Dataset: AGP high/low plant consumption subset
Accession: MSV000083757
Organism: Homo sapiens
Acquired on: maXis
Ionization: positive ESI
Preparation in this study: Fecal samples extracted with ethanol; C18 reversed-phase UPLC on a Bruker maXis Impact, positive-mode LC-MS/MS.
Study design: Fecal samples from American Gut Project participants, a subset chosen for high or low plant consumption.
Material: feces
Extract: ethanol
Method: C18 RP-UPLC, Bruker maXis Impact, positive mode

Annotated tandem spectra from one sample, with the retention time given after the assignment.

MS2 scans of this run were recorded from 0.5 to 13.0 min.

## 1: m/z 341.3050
(79.053, 59) C6H7+
(81.070, 100) C6H9+
(93.069, 57) C7H9+
(95.085, 93) C7H11+
(109.101, 68) C8H13+
(121.100, 78) C9H13+
(135.116, 94) C10H15+
(287.271, 54) C21H35+ (loss of 3 H2O)
(305.283, 46) C21H37O+ (loss of 2 H2O)
(323.295, 80)
What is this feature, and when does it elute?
C21H41O3+; most likely C21H40O3 as [M+H]+. No structure assigned. (p = 0.97). It comes off at 5.0 min.
Candidates for C21H40O3 [M+H]+, with the chance of each: henicosa-12,15-diene-1,2,4-triol, CCCCCC=CCC=CCCCCCCCC(O)CC(O)CO (27%) | henicosa-12,15-diene-1,2,3-triol, CCCCCC=CCC=CCCCCCCCCC(O)C(O)CO (5%) | other (68%)

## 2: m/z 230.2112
(86.062, 1)
(136.974, 2)
(146.922, 1)
(184.205, 3) C12H26N+ (loss of CH2O2)
(200.196, 1)
(201.799, 1)
(202.216, 71) C12H28NO+ (loss of CO)
(203.222, 2)
(212.201, 23) C13H26NO+ (loss of H2O)
(230.210, 100) C13H28NO2+ (precursor)
Which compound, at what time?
C13H28NO2+; most likely C13H27NO2 as [M+H]+. No structure assigned. (p = 0.98). It comes off at 3.6 min.

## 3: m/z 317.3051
(81.069, 25) C6H9+
(83.085, 9) C6H11+
(95.086, 33) C7H11+
(97.101, 6) C7H13+
(109.100, 16) C8H13+
(123.045, 7)
(137.130, 6)
(211.207, 7)
(255.231, 100) C16H31O2+ (loss of C3H10O)
(256.237, 14)
What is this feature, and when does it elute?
C19H41O3+; most likely C19H40O3 as [M+H]+. No structure assigned. (p = 0.93). It comes off at 5.4 min.

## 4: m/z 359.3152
(81.069, 69) C6H9+
(83.086, 43) C6H11+
(95.085, 100) C7H11+
(97.102, 69) C7H13+
(109.100, 60) C8H13+
(111.116, 23) C8H15+
(123.115, 23)
(125.133, 29) C9H17+
(281.285, 30)
(323.290, 33)
What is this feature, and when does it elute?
C21H43O4+; most likely C21H42O4 as [M+H]+. No structure assigned. (p = 0.97). It comes off at 6.1 min.
Candidates for C21H42O4 [M+H]+, with the chance of each: CCCCCCCCCCCCCCCC(O)CC(O)COC(C)=O (in silico) (15%) | other (85%)

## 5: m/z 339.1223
(119.049, 17) C8H7O+
(145.028, 38) C9H5O2+
(147.043, 100) C9H7O2+
(177.054, 66) C10H9O3+
(195.081, 15) C14H11O+
(223.079, 16)
(255.101, 84) C16H15O3+ (loss of C4H4O2)
(256.103, 20)
(337.103, 31)
(339.123, 62) C20H19O5+ (precursor)
Annotation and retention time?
Formula C20H18O5, ion [M+H]+. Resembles Demethoxycurcumin (COc1cc(C=CC(=O)CC(=O)C=Cc2ccc(O)cc2)ccc1O) but not peak for peak; possibly an isomer. It comes off at 3.9 min.

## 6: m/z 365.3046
(79.054, 43) C6H7+
(81.070, 100) C6H9+
(93.069, 55) C7H9+
(95.084, 92)
(107.087, 44)
(109.102, 95) C8H13+
(121.099, 67)
(147.118, 41)
(149.132, 53) C11H17+
(305.284, 69) C21H37O+ (loss of C2H4O2)
Which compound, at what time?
Ion formula C23H41O3+; adduct and structure open. (p = 1.00). It comes off at 5.7 min.

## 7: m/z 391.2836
(145.100, 21) C11H13+
(149.132, 17) C11H17+
(199.148, 11) C15H19+
(309.257, 70) C23H33+ (loss of CH6O4)
(310.260, 14)
(337.252, 26) C24H33O+ (loss of 3 H2O)
(355.262, 100) C24H35O2+ (loss of 2 H2O)
(356.266, 23)
(373.272, 66) C24H37O3+ (loss of H2O)
(374.278, 15)
What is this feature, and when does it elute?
Level 2: 12-Ketolithocholic acid | C24H38O4 | [M+H]+ | C(C)(CCC(=O)O)C1CCC2C3CCC4CC(O)CCC4(C)C3CC(=O)C12C Regioisomers cannot be ruled out by MS2. It comes off at 3.4 min.

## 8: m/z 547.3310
(87.043, 8) C4H7O2+
(89.060, 84) C4H9O2+
(131.069, 6) C6H11O3+
(133.085, 100) C6H13O3+
(134.088, 7)
(175.097, 9) C8H15O4+
(177.111, 41) C8H17O4+
(178.115, 5)
(221.137, 9) C10H21O5+
(547.334, 16) C24H51O13+ (precursor)
Annotation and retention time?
Ion formula C24H51O13+; adduct and structure open. Likely class: Organooxygen compounds. (p = 0.99). It comes off at 0.9 min.

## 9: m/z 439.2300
(81.069, 3) C6H9+
(95.085, 3) C7H11+
(109.102, 3)
(121.101, 4) C9H13+
(177.162, 6) C13H21+
(319.182, 3)
(379.209, 19) C19H32NaO6+ (loss of C2H4O2)
(380.212, 4)
(437.250, 13)
(439.229, 100) C21H36NaO8+ (precursor)
Which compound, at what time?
C21H36NaO8+; most likely C21H36O8 as [M+Na]+. No structure assigned. (p = 0.96). It comes off at 3.8 min.

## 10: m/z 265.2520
(81.070, 13) C6H9+
(83.085, 12) C6H11+
(95.085, 17) C7H11+
(97.100, 11) C7H13+
(109.100, 12) C8H13+
(121.100, 11) C9H13+
(135.117, 13) C10H15+
(149.132, 8) C11H17+
(247.242, 37) C18H31+ (loss of H2O)
(265.252, 100) C18H33O+ (precursor)
What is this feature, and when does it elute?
Ion formula C18H33O+; adduct and structure open. (p = 1.00). It comes off at 4.9 min.

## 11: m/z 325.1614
(81.069, 4) C6H9+
(123.116, 18) C9H15+
(181.158, 2) C12H21O+
(183.137, 2) C11H19O2+
(205.154, 2)
(243.158, 4) C13H23O4+ (loss of C2H3NaO2)
(263.162, 7) C14H24NaO3+ (loss of CH2O3)
(265.139, 21) C13H22NaO4+ (loss of C2H4O2)
(323.182, 21)
(325.162, 100) C15H26NaO6+ (precursor)
What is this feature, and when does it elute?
C15H26NaO6+; most likely C15H26O6 as [M+Na]+. No structure assigned. (p = 0.97). It comes off at 3.3 min.
Candidates for C15H26O6 [M+Na]+, with the chance of each: 2,2-bis(acetyloxymethyl)heptyl acetate, CCCCCC(COC(C)=O)(COC(C)=O)COC(C)=O (8%) | (3,6-diacetyloxy-2,4-dimethylheptyl) acetate, CC(=O)OCC(C)C(OC(C)=O)C(C)CC(C)OC(C)=O (8%) | other (84%)

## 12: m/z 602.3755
(89.059, 12) C4H9O2+
(133.084, 16)
(177.112, 15) C8H17O4+
(215.128, 100) C11H19O4+
(216.131, 8)
(259.154, 11) C13H23O5+
(303.180, 11) C15H27O6+
(567.338, 20) C27H51O12+ (loss of H2O + NH3)
(585.345, 10) C27H53O13+ (loss of NH3)
(602.380, 15) C27H56NO13+ (precursor)
What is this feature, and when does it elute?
C27H56NO13+; most likely C27H52O13 as [M+NH4]+. No structure assigned. (p = 0.93). It comes off at 2.7 min.
Candidates for C27H52O13 [M+NH4]+, with the chance of each: O=C(O)CCCCCCCC(=O)OCCOCCOCCOCCOCCOCCOCCOCCOCCO (in silico) (15%) | O=C(CCCCCCCC(=O)OCCOCCOCCOCCOCCO)OCCOCCOCCOCCO (in silico) (7%) | other (78%)

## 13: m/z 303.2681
(81.033, 100) C5H5O+
(81.070, 50) C6H9+
(83.085, 40) C6H11+
(95.085, 44) C7H11+
(97.100, 26) C7H13+
(109.101, 28) C8H13+
(121.101, 29) C9H13+
(131.084, 28) C10H11+
(133.101, 26) C10H13+
(303.268, 59) C21H35O+ (precursor)
Which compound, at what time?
Ion formula C21H35O+; adduct and structure open. (p = 1.00). It comes off at 5.8 min.
Candidates for C21H34O [M+H]+, with the chance of each: 2-[(8Z,11Z)-heptadeca-8,11-dienyl]furan, CCCCCC=CCC=CCCCCCCCc1ccco1 (11%) | other (89%)

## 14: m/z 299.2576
(81.070, 28) C6H9+
(83.085, 26) C6H11+
(97.101, 31) C7H13+
(123.117, 23) C9H15+
(141.127, 100) C9H17O+
(245.225, 35) C18H29+ (loss of 3 H2O)
(253.252, 66) C17H33O+ (loss of CH2O2)
(263.236, 35) C18H31O+ (loss of 2 H2O)
(281.247, 33) C18H33O2+ (loss of H2O)
(299.258, 95) C18H35O3+ (precursor)
Which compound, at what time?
Ion formula C18H35O3+; adduct and structure open. (p = 1.00). It comes off at 5.1 min.

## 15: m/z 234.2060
(106.071, 4)
(118.078, 3)
(119.082, 3)
(122.080, 4) C4H12NO3+
(132.924, 3)
(136.077, 3)
(186.185, 42) C11H24NO+ (loss of CH4O2)
(188.164, 3) C10H22NO2+ (loss of C2H6O)
(216.198, 3)
(234.205, 100) C12H28NO3+ (precursor)
Which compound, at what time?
Ion formula C12H28NO3+; adduct and structure open. (p = 0.92). It comes off at 2.6 min.

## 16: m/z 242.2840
(85.100, 3) C6H13+
(88.074, 1)
(111.117, 1) C8H15+
(147.088, 1)
(155.173, 1)
(215.225, 1)
(242.284, 100) C16H36N+ (precursor)
What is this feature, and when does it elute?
Ion formula C16H36N+; adduct and structure open. (p = 1.00). It comes off at 5.5 min.

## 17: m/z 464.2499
(91.055, 17) C7H7+
(119.085, 18) C9H11+
(145.099, 16)
(147.116, 100) C11H15+
(187.148, 11) C14H19+
(205.157, 29)
(265.179, 10) C16H25O3+
(385.219, 9)
(387.201, 9) C19H31O8+ (loss of C2H7NO2)
(407.204, 21)
Identity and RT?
C21H38NO10+; most likely C21H34O10 as [M+NH4]+. No structure assigned. (p = 0.90). It comes off at 3.2 min.

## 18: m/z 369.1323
(117.033, 13) C8H5O+
(145.028, 45) C9H5O2+
(151.075, 12) C9H11O2+
(161.058, 13)
(177.054, 100) C10H9O3+
(178.057, 12)
(245.080, 16) C14H13O4+
(285.110, 89)
(286.114, 14)
(369.132, 36) C21H21O6+ (precursor)
Annotation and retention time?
[M+H]+ of curcumin (C21H20O6); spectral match. COc1cc(C=CC(=O)CC(=O)C=Cc2ccc(O)c(OC)c2)ccc1O The spectrum does not separate it from COc1cc(C=CC(=O)C=C(O)C=Cc2ccc(O)c(OC)c2)ccc1O. It comes off at 4.0 min.

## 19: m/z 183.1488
(85.063, 2)
(97.968, 13)
(113.964, 11)
(131.974, 10)
(141.958, 14)
(156.138, 100) C9H18NO+ (loss of HCN)
(157.138, 4)
(159.969, 32)
(177.980, 8)
(183.149, 42) C10H19N2O+ (precursor)
Identity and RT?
C10H19N2O+; most likely C10H18N2O as [M+H]+. No structure assigned. (p = 0.92). It comes off at 1.1 min.

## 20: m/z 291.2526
(79.054, 9) C6H7+
(85.102, 9)
(89.059, 100)
(90.061, 27)
(95.084, 9)
(111.123, 13)
(122.061, 11)
(133.083, 9)
(151.093, 48)
(227.201, 12) C14H27O2+ (loss of C2H8O2)
Identity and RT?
C16H35O4+; most likely C16H34O4 as [M+H]+. No structure assigned. Likely class: Organooxygen compounds. (p = 0.97). It comes off at 4.0 min.
Candidates for C16H34O4 [M+H]+, with the chance of each: 2-[2-(2-decoxyethoxy)ethoxy]ethanol, CCCCCCCCCCOCCOCCOCCO (30%) | 2-[2-[2-(3-methylnonoxy)ethoxy]ethoxy]ethanol, CCCCCCC(C)CCOCCOCCOCCO (3%) | other (67%)

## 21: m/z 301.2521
(79.054, 32) C6H7+
(81.033, 52) C5H5O+
(81.069, 30) C6H9+
(91.054, 18) C7H7+
(95.049, 100) C6H7O+
(95.084, 36)
(109.100, 18) C8H13+
(121.100, 27) C9H13+
(219.210, 30) C16H27+ (loss of C5H6O)
(301.253, 39) C21H33O+ (precursor)
What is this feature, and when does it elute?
Ion formula C21H33O+; adduct and structure open. (p = 0.99). It comes off at 5.5 min.
Candidates for C21H32O [M+H]+, with the chance of each: Allylestrenol, C=CCC1(O)CCC2C3CCC4=CCCCC4C3CCC21C (30%) | CC=CC1(O)CCC2C3CCC4=CCCCC4C3CCC21C (22%) | other (48%)

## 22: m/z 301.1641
(79.055, 33) C6H7+
(91.054, 11) C7H7+
(93.070, 39) C7H9+
(95.087, 13)
(121.100, 100) C9H13+
(122.105, 22)
(125.095, 13) C8H13O+
(133.063, 16)
(161.132, 20) C12H17+
(239.156, 11)
Which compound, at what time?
Ion formula C15H25O6+; adduct and structure open. (p = 0.96). It comes off at 3.0 min.

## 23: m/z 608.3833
(89.059, 82) C4H9O2+ from *CCOCCO
(131.070, 21) C6H11O3+
(133.086, 80) C6H13O3+ from *CCOCCOCCO
(177.110, 67)
(397.235, 17)
(503.305, 19) C22H47O12+ from *OCCOCCOCCOCCOCCOCCOCCOCCOCCOCCOCCO
(547.332, 23) C24H51O13+ from *OCCOCCOCCOCCOCCOCCOCCOCCOCCOCCOCCOCCO
(591.359, 100) C26H55O14+ (loss of NH3)
(592.361, 29)
(608.387, 73) C26H58NO14+ (precursor)
Which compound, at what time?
C26H54O14, seen as [M+NH4]+; assigned to HO-PEG13-OH, OCCOCCOCCOCCOCCOCCOCCOCCOCCOCCOCCOCCOCCO. (p = 0.96). It comes off at 1.0 min.
Candidates for C26H54O14 [M+NH4]+, with the chance of each: HO-PEG13-OH, OCCOCCOCCOCCOCCOCCOCCOCCOCCOCCOCCOCCOCCO (96%) | other (4%)

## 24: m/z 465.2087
(79.053, 4)
(91.053, 5) C7H7+
(119.084, 6)
(133.100, 6) C10H13+
(145.098, 5)
(147.117, 13) C11H15+
(203.141, 6) C12H20NaO+
(405.191, 15) C22H29O7+ (loss of H5NaO2)
(406.190, 6)
(465.210, 100) C22H34NaO9+ (precursor)
Identity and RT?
Ion formula C22H34NaO9+; adduct and structure open. (p = 0.95). It comes off at 3.1 min.

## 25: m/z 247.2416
(79.053, 9) C6H7+
(93.069, 13) C7H9+
(95.086, 25) C7H11+
(107.085, 16) C8H11+
(121.101, 25) C9H13+
(135.115, 17)
(149.132, 13) C11H17+ (loss of C7H14)
(163.146, 11)
(177.165, 15)
(247.242, 100) C18H31+ (precursor)
Identity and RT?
Ion formula C18H31+; adduct and structure open. (p = 1.00). It comes off at 4.9 min.
